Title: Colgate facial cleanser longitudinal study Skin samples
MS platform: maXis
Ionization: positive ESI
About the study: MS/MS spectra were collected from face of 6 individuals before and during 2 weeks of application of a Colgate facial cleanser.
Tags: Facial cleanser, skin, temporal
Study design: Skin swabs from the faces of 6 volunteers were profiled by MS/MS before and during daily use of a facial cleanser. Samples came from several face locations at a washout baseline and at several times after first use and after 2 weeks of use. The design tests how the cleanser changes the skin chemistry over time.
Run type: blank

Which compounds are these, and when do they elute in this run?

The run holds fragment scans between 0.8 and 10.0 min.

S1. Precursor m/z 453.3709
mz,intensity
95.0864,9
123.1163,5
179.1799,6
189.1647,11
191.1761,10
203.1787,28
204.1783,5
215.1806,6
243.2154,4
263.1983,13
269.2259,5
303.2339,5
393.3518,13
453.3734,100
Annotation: Composition C31H49O2+; not identified further. (p = 0.94). It comes off at 9.03 min.
Peaks:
- 95.0864 = C7H11+
- 123.1163 = C9H15+
- 179.1799 = C13H23+
- 189.1647 = C14H21+
- 203.1787 = C15H23+
- 215.1806 = C16H23+
- 263.1983 = C17H27O2+ (C14H22 lost)
- 269.2259 = C20H29+ (C11H20O2 lost)
- 303.2339 = C20H31O2+ (C11H18 lost)
- 393.3518 = C29H45+ (C2H4O2 lost)
- 453.3734 = C31H49O2+ (precursor)

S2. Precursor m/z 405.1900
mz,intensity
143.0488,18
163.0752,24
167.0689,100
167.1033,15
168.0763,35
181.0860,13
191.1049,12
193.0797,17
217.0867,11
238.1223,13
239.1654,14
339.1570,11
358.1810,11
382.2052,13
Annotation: Composition C22H29O7+; not identified further. (p = 0.97). It comes off at 3.02 min.
Peaks:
- 143.0488 = C10H7O+
- 163.0752 = C10H11O2+
- 167.0689 = C9H11O3+
- 181.0860 = C10H13O3+
- 191.1049 = C12H15O2+
- 217.0867 = C13H13O3+ (C9H16O4 lost)
- 239.1654 = C14H23O3+ (C8H6O4 lost)
- 339.1570 = C21H23O4+ (CH6O3 lost)

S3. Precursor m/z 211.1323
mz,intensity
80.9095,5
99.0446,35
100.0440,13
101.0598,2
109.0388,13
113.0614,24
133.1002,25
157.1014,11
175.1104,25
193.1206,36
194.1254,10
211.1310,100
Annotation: Likely formula C12H18O3 ([M+H]+, ion C12H19O3+). (p = 0.95). It comes off at 8.87 min.
Peaks:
- 99.0446 = C5H7O2+ (C7H12O lost)
- 101.0598 = C5H9O2+ (C7H10O lost)
- 133.1002 = C10H13+ (C2H6O3 lost)
- 157.1014 = C12H13+ (3 H2O lost)
- 175.1104 = C12H15O+ (2 H2O lost)
- 193.1206 = C12H17O2+ (H2O lost)
- 211.1310 = C12H19O3+ (precursor)

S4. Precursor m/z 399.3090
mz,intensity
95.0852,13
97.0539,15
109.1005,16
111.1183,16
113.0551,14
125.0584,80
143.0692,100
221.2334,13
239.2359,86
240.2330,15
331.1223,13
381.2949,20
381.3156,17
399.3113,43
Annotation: Composition C23H43O5+; not identified further. (p = 0.90). It comes off at 7.77 min.
Peaks:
- 95.0852 = C7H11+
- 109.1005 = C8H13+
- 125.0584 = C7H9O2+
- 143.0692 = C7H11O3+
- 239.2359 = C16H31O+ (C7H12O4 lost)
- 399.3113 = C23H43O5+ (precursor)

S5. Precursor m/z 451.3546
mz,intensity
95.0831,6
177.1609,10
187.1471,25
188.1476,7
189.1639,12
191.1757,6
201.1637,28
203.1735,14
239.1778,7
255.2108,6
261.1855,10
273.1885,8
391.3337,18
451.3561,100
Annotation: Composition C31H47O2+; not identified further. (p = 0.95). It comes off at 8.07 min.
Peaks:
- 187.1471 = C14H19+
- 189.1639 = C14H21+
- 201.1637 = C15H21+
- 239.1778 = C18H23+
- 255.2108 = C19H27+ (C12H20O2 lost)
- 261.1855 = C17H25O2+ (C14H22 lost)
- 391.3337 = C29H43+ (C2H4O2 lost)
- 451.3561 = C31H47O2+ (precursor)
Chance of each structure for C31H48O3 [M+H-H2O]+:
- methyl betulonate, C=C(C)C1CCC2(C(=O)OC)CCC3(C)C(CCC4C5(C)CCC(=O)C(C)(C)C5CCC43C)C12 (0.07)
- COC(=O)C12CCC(C)(C)CC1C1=CCC3C4(C)CC=CC(C)(C)C4CCC3(C)C1(C)CC2O (0.03)
- other (0.90)
